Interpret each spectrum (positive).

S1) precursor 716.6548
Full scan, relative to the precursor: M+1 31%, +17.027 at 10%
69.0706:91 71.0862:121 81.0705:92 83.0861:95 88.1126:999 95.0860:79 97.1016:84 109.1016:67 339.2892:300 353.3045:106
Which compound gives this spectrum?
Formula only (level 4): ion C46H86NO4+; adduct uncertain. Eluted at 22.2 min. Energy setting: 30.
Peak assignments: m/z 353.3045 C22H41O3+; m/z 339.2892 C21H39O3+; m/z 109.1016 C8H13+; m/z 97.1016 C7H13+; m/z 95.0860 C7H11+; m/z 83.0861 C6H11+; m/z 81.0705 C6H9+; m/z 71.0862 C5H11+; m/z 69.0706 C5H9+

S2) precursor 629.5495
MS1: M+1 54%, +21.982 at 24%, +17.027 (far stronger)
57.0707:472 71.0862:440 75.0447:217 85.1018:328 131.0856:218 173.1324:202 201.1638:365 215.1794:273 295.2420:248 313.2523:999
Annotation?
Ion formula C41H73O4+; adduct and structure open. Class: Glycerolipids. Eluted at 22.3 min. Energy setting: 30.
Peak assignments: m/z 313.2523 C22H33O+; m/z 295.2420 C22H31+; m/z 215.1794 C16H23+; m/z 201.1638 C15H21+; m/z 173.1324 C13H17+; m/z 131.0856 C10H11+; m/z 85.1018 C6H13+; m/z 75.0447 C3H7O2+; m/z 71.0862 C5H11+; m/z 57.0707 C4H9+

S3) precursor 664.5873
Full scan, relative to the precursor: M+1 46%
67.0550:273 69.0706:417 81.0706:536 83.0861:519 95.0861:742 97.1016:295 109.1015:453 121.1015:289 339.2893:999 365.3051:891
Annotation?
Ion formula C41H78NO5+; adduct and structure open. Eluted at 22.7 min. Energy setting: 30.
Peak assignments: m/z 365.3051 C23H41O3+; m/z 339.2893 C21H39O3+; m/z 121.1015 C9H13+; m/z 109.1015 C8H13+; m/z 97.1016 C7H13+; m/z 95.0861 C7H11+; m/z 83.0861 C6H11+; m/z 81.0706 C6H9+; m/z 69.0706 C5H9+; m/z 67.0550 C5H7+

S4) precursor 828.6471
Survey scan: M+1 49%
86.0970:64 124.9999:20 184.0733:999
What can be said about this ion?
Tentative composition C47H91NO8P+. Eluted at 22.3 min. Energy setting: 30.
Peak assignments: m/z 184.0733 C5H15NO4P+; m/z 86.0970 C5H12N+

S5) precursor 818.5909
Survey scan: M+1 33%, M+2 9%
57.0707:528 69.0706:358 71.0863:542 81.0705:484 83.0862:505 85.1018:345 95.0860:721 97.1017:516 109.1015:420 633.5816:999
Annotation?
PS 38:1, C44H84NO10P, [M+H]+; phosphatidylserine by its class-specific fragments. Eluted at 22.7 min. Energy setting: 30.
Peak assignments: m/z 633.5816 C41H77O4+; m/z 109.1015 C8H13+; m/z 97.1017 C7H13+; m/z 95.0860 C7H11+; m/z 85.1018 C6H13+; m/z 83.0862 C6H11+; m/z 81.0705 C6H9+; m/z 71.0863 C5H11+; m/z 69.0706 C5H9+; m/z 57.0707 C4H9+

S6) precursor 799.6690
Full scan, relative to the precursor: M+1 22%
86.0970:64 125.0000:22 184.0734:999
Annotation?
sphingomyelin; SM 41:2;O2; C46H91N2O6P; [M+H]+. Eluted at 22.7 min. Energy setting: 30.
Peak assignments: m/z 184.0734 C5H15NO4P+; m/z 86.0970 C5H12N+

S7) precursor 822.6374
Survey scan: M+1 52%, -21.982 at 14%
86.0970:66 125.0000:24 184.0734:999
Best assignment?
C48H89NO7P+; most likely C48H88NO7P as [M+H]+. No structure assigned. Class: Glycerophospholipids. Eluted at 22.5 min. Energy setting: 30.
Peak assignments: m/z 184.0734 C5H15NO4P+; m/z 86.0970 C5H12N+

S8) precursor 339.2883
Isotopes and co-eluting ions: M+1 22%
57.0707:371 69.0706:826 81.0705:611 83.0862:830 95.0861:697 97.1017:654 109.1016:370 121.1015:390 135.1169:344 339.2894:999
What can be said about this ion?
Ion formula C21H39O3+; adduct and structure open. Eluted at 22.7 min. Energy setting: 30.
Peak assignments: m/z 339.2894 C21H39O3+ (precursor); m/z 135.1169 C10H15+; m/z 121.1015 C9H13+; m/z 109.1016 C8H13+; m/z 97.1017 C7H13+; m/z 95.0861 C7H11+; m/z 83.0862 C6H11+; m/z 81.0705 C6H9+; m/z 69.0706 C5H9+; m/z 57.0707 C4H9+

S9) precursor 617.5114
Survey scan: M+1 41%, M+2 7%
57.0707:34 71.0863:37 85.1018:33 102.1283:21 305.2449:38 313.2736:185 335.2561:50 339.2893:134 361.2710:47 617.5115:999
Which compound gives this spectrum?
Tentative composition C37H70NaO5+. Eluted at 22.6 min. Energy setting: 30.
Peak assignments: m/z 617.5115 C37H70NaO5+ (precursor); m/z 361.2710 C21H38NaO3+; m/z 339.2893 C21H39O3+; m/z 335.2561 C19H36NaO3+; m/z 313.2736 C19H37O3+; m/z 305.2449 C18H34NaO2+; m/z 85.1018 C6H13+; m/z 71.0863 C5H11+; m/z 57.0707 C4H9+

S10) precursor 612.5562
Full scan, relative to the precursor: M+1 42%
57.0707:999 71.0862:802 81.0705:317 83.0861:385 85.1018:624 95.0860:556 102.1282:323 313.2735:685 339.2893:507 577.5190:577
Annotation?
Ion formula C37H74NO5+; adduct and structure open. Class: Glycerolipids. Eluted at 22.3 min. Energy setting: 30.
Peak assignments: m/z 577.5190 C37H69O4+; m/z 339.2893 C21H39O3+; m/z 313.2735 C19H37O3+; m/z 95.0860 C7H11+; m/z 85.1018 C6H13+; m/z 83.0861 C6H11+; m/z 81.0705 C6H9+; m/z 71.0862 C5H11+; m/z 57.0707 C4H9+

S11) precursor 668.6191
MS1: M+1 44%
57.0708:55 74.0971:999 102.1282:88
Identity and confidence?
Tentative composition C41H82NO5+. Eluted at 22.4 min. Energy setting: 30.
Peak assignments: m/z 102.1282 C6H16N+; m/z 74.0971 C4H12N+; m/z 57.0708 C4H9+

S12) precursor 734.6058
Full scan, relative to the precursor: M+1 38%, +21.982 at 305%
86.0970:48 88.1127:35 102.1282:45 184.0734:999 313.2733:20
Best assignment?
[M+H]+ of PC O-33:0, C41H84NO7P (rule-based lipid annotation). Eluted at 22.5 min. Energy setting: 30.
Peak assignments: m/z 184.0734 C5H15NO4P+; m/z 102.1282 C6H16N+; m/z 86.0970 C5H12N+

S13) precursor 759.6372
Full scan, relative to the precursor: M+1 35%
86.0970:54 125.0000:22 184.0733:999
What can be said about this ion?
sphingomyelin; SM 38:1;O2; C43H87N2O6P; [M+H]+. Eluted at 22.2 min. Energy setting: 30.
Peak assignments: m/z 184.0733 C5H15NO4P+; m/z 86.0970 C5H12N+

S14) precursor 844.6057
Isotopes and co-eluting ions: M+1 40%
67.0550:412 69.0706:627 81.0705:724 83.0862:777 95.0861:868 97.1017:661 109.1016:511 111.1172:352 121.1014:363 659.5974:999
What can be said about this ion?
PS 40:2, C46H86NO10P, [M+H]+; phosphatidylserine by its class-specific fragments. Only the total of carbons and double bonds is known. Eluted at 22.4 min. Energy setting: 30.
Peak assignments: m/z 659.5974 C43H79O4+; m/z 121.1014 C9H13+; m/z 111.1172 C8H15+; m/z 109.1016 C8H13+; m/z 97.1017 C7H13+; m/z 95.0861 C7H11+; m/z 83.0862 C6H11+; m/z 81.0705 C6H9+; m/z 69.0706 C5H9+; m/z 67.0550 C5H7+

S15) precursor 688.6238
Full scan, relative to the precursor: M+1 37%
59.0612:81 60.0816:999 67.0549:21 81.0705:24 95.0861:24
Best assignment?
Unknown. Eluted at 22.2 min. Energy setting: 30.

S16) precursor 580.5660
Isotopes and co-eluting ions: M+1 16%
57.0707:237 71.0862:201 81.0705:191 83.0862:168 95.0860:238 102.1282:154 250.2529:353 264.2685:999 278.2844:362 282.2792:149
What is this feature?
Fragments are those of a ceramide. Mass fits Cer 37:1;O2, C37H73NO3, as [M+H]+. Eluted at 22.7 min. Energy setting: 30.
Peak assignments: m/z 282.2792 C18H36NO+; m/z 278.2844 C19H36N+; m/z 264.2685 C18H34N+; m/z 250.2529 C17H32N+; m/z 102.1282 C6H16N+; m/z 95.0860 C7H11+; m/z 83.0862 C6H11+; m/z 81.0705 C6H9+; m/z 71.0862 C5H11+; m/z 57.0707 C4H9+

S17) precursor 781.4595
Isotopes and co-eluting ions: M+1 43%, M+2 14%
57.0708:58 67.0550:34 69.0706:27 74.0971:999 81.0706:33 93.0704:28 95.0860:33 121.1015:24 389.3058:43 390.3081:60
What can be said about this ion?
No confident match or formula. Eluted at 22.6 min. Energy setting: 30.

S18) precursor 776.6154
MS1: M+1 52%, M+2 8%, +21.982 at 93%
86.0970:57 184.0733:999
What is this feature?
phosphatidylcholine; PC 35:0; C43H86NO8P; [M+H]+. Eluted at 22.2 min. Energy setting: 30.
Peak assignments: m/z 184.0733 C5H15NO4P+; m/z 86.0970 C5H12N+

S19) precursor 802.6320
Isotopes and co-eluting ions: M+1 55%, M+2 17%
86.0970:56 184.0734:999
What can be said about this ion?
[M+H]+ of PC 37:1, C45H88NO8P (rule-based lipid annotation). Eluted at 22.6 min. Energy setting: 30.
Peak assignments: m/z 184.0734 C5H15NO4P+; m/z 86.0970 C5H12N+

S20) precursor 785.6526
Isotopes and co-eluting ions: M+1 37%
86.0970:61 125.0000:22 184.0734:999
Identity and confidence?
Lipid: SM 40:2;O2 (C45H89N2O6P, [M+H]+). Only the total of carbons and double bonds is known. Eluted at 22.3 min. Energy setting: 30.
Peak assignments: m/z 184.0734 C5H15NO4P+; m/z 86.0970 C5H12N+

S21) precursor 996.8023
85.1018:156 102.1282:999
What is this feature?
Ion formula C65H106NO6+; adduct and structure open. Class: Glycerolipids. Eluted at 22.4 min. Energy setting: 30.
Peak assignments: m/z 85.1018 C6H13+

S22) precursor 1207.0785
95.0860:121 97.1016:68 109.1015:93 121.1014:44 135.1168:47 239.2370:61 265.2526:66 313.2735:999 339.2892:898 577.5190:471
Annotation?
Tentative composition C74H144NO10+. Eluted at 22.7 min. Energy setting: 30.
Peak assignments: m/z 339.2892 C21H39O3+; m/z 313.2735 C19H37O3+; m/z 265.2526 C18H33O+; m/z 239.2370 C16H31O+; m/z 135.1168 C10H15+; m/z 121.1014 C9H13+; m/z 109.1015 C8H13+; m/z 97.1016 C7H13+; m/z 95.0860 C7H11+

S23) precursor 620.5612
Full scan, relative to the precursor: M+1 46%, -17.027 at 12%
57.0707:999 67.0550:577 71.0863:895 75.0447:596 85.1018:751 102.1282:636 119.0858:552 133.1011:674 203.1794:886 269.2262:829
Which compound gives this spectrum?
Ion formula C39H74NO4+; adduct and structure open. Eluted at 22.2 min. Energy setting: 30.
Peak assignments: m/z 269.2262 C20H29+; m/z 203.1794 C15H23+; m/z 133.1011 C10H13+; m/z 119.0858 C9H11+; m/z 85.1018 C6H13+; m/z 75.0447 C3H7O2+; m/z 71.0863 C5H11+; m/z 67.0550 C5H7+; m/z 57.0707 C4H9+

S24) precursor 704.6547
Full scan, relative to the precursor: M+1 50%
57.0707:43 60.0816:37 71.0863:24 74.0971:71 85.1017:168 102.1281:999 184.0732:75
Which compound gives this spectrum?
Precursor ion composition C45H86NO4+; no structure assigned. Eluted at 22.2 min. Energy setting: 30.
Peak assignments: m/z 85.1017 C6H13+; m/z 57.0707 C4H9+

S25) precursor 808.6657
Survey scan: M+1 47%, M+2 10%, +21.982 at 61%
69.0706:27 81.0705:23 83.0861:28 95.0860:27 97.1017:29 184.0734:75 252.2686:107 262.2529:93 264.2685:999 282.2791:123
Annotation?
Lipid: HexCer 18:1;O2/24:2 (C48H89NO8, [M+H]+). Eluted at 22.4 min. Energy setting: 30.
Peak assignments: m/z 282.2791 C18H36NO+; m/z 264.2685 C18H34N+; m/z 262.2529 C18H32N+; m/z 252.2686 C17H34N+

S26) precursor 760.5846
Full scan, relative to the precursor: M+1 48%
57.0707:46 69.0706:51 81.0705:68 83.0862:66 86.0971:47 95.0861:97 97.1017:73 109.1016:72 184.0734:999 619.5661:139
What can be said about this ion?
Ion formula C42H83NO8P+; adduct and structure open. Eluted at 22.7 min. Energy setting: 30.
Peak assignments: m/z 619.5661 C40H75O4+; m/z 184.0734 C5H15NO4P+; m/z 109.1016 C8H13+; m/z 97.1017 C7H13+; m/z 95.0861 C7H11+; m/z 86.0971 C5H12N+; m/z 83.0862 C6H11+; m/z 81.0705 C6H9+; m/z 69.0706 C5H9+; m/z 57.0707 C4H9+

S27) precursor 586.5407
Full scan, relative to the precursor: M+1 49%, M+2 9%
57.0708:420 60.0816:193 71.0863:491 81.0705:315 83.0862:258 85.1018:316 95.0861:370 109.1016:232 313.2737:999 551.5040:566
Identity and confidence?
Ion formula C35H72NO5+; adduct and structure open. Class: Glycerolipids. Eluted at 22.5 min. Energy setting: 30.
Peak assignments: m/z 551.5040 C35H67O4+; m/z 313.2737 C19H37O3+; m/z 109.1016 C8H13+; m/z 95.0861 C7H11+; m/z 85.1018 C6H13+; m/z 83.0862 C6H11+; m/z 81.0705 C6H9+; m/z 71.0863 C5H11+; m/z 57.0708 C4H9+

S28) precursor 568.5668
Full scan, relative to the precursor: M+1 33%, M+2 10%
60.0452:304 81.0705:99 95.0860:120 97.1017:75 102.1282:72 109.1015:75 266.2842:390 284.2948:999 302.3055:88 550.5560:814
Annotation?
C36H73NO3, seen as [M+H]+: Cer 36:0;O2. Belongs to ceramide. Eluted at 22.4 min. Energy setting: 30.
Peak assignments: m/z 550.5560 C36H72NO2+; m/z 302.3055 C18H40NO2+; m/z 284.2948 C18H38NO+; m/z 266.2842 C18H36N+; m/z 109.1015 C8H13+; m/z 97.1017 C7H13+; m/z 95.0860 C7H11+

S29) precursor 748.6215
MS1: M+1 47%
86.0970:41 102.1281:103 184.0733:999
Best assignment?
ether phosphatidylcholine; PC O-34:0; C42H86NO7P; [M+H]+. Eluted at 22.7 min. Energy setting: 30.
Peak assignments: m/z 184.0733 C5H15NO4P+; m/z 102.1281 C6H16N+; m/z 86.0970 C5H12N+

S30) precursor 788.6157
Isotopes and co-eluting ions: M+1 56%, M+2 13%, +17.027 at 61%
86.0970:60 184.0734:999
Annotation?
Fragments are those of a phosphatidylcholine. Mass fits PC 36:1, C44H86NO8P, as [M+H]+. Eluted at 22.4 min. Energy setting: 30.
Peak assignments: m/z 184.0734 C5H15NO4P+; m/z 86.0970 C5H12N+

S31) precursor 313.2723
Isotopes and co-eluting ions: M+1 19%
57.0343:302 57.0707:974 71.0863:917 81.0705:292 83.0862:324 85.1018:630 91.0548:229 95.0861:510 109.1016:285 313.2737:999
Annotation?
Ion formula C19H37O3+; adduct and structure open. Class: Glycerolipids. May be an in-source fragment. Eluted at 22.7 min. Energy setting: 30.
Peak assignments: m/z 313.2737 C19H37O3+ (precursor); m/z 109.1016 C8H13+; m/z 95.0861 C7H11+; m/z 91.0548 C7H7+; m/z 85.1018 C6H13+; m/z 83.0862 C6H11+; m/z 81.0705 C6H9+; m/z 71.0863 C5H11+; m/z 57.0707 C4H9+; m/z 57.0343 C3H5O+

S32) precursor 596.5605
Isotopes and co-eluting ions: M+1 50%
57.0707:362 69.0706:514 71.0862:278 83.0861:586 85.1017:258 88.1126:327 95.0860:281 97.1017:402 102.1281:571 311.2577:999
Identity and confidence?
Ion formula C37H74NO4+; adduct and structure open. Class: Glycerolipids. Eluted at 22.3 min. Energy setting: 30.
Peak assignments: m/z 311.2577 C19H35O3+; m/z 97.1017 C7H13+; m/z 95.0860 C7H11+; m/z 85.1017 C6H13+; m/z 83.0861 C6H11+; m/z 71.0862 C5H11+; m/z 69.0706 C5H9+; m/z 57.0707 C4H9+

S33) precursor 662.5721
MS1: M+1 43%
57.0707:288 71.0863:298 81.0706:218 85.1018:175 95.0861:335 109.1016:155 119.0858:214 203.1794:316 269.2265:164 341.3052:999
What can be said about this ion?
Ion formula C41H76NO5+; adduct and structure open. Class: Glycerolipids. Eluted at 22.4 min. Energy setting: 30.
Peak assignments: m/z 341.3052 C21H41O3+; m/z 269.2265 C20H29+; m/z 203.1794 C15H23+; m/z 119.0858 C9H11+; m/z 109.1016 C8H13+; m/z 95.0861 C7H11+; m/z 85.1018 C6H13+; m/z 81.0706 C6H9+; m/z 71.0863 C5H11+; m/z 57.0707 C4H9+

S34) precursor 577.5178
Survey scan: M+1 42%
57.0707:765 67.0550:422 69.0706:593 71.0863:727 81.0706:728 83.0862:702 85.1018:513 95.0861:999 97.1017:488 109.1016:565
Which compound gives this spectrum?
Tentative composition C37H69O4+. Eluted at 22.4 min. Energy setting: 30.
Peak assignments: m/z 109.1016 C8H13+; m/z 97.1017 C7H13+; m/z 95.0861 C7H11+; m/z 85.1018 C6H13+; m/z 83.0862 C6H11+; m/z 81.0706 C6H9+; m/z 71.0863 C5H11+; m/z 69.0706 C5H9+; m/z 67.0550 C5H7+; m/z 57.0707 C4H9+

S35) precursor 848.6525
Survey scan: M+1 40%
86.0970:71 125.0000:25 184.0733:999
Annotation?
[M+H]+ of PC O-42:6, C50H90NO7P (rule-based lipid annotation). Eluted at 22.2 min. Energy setting: 30.
Peak assignments: m/z 184.0733 C5H15NO4P+; m/z 86.0970 C5H12N+

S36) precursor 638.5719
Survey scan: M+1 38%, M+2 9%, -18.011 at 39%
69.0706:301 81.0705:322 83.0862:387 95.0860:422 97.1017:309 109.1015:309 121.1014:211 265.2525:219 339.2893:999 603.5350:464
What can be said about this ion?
Head-group and chain ions give diacylglycerol: DG 18:1_18:1, C39H72O5, [M+NH4]+. Eluted at 22.3 min. Energy setting: 30.
Peak assignments: m/z 603.5350 C39H71O4+; m/z 339.2893 C21H39O3+; m/z 265.2525 C18H33O+; m/z 121.1014 C9H13+; m/z 109.1015 C8H13+; m/z 97.1017 C7H13+; m/z 95.0860 C7H11+; m/z 83.0862 C6H11+; m/z 81.0705 C6H9+; m/z 69.0706 C5H9+

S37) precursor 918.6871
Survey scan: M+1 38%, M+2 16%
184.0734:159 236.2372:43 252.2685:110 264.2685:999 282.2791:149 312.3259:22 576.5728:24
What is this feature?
C50H96NO13+; most likely C50H95NO13 as [M+H]+. No structure assigned. Class: Sphingolipids. Eluted at 22.2 min. Energy setting: 30.
Peak assignments: m/z 282.2791 C18H36NO+; m/z 264.2685 C18H34N+; m/z 252.2685 C17H34N+; m/z 236.2372 C16H30N+; m/z 184.0734 C9H12O4+•

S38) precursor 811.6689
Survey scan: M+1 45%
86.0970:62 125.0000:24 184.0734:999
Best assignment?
SM 42:3;O2, C47H91N2O6P, [M+H]+; sphingomyelin by its class-specific fragments. Only the total of carbons and double bonds is known. Eluted at 22.4 min. Energy setting: 30.
Peak assignments: m/z 184.0734 C5H15NO4P+; m/z 86.0970 C5H12N+

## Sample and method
Organism or sample type: Homo sapiens
MS platform: Thermo Q Exactive Orbitrap
Preparation in this study: Cells scraped, lipids extracted with methanol/MTBE/water, upper phase dried; reversed-phase C18 LC on Thermo Q Exactive Orbitrap with positive/negative polarity switching.
Extract: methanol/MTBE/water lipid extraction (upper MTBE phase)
Material: pancreatic cancer cells
Strain: MiaPaCa-2
Sample: chromatography: Reversed phase; Cadenza CD-C18 HPLC column (3.0 μm) 2.0 mm i.d. x 150 mm length (Imtakt, CD025)
Data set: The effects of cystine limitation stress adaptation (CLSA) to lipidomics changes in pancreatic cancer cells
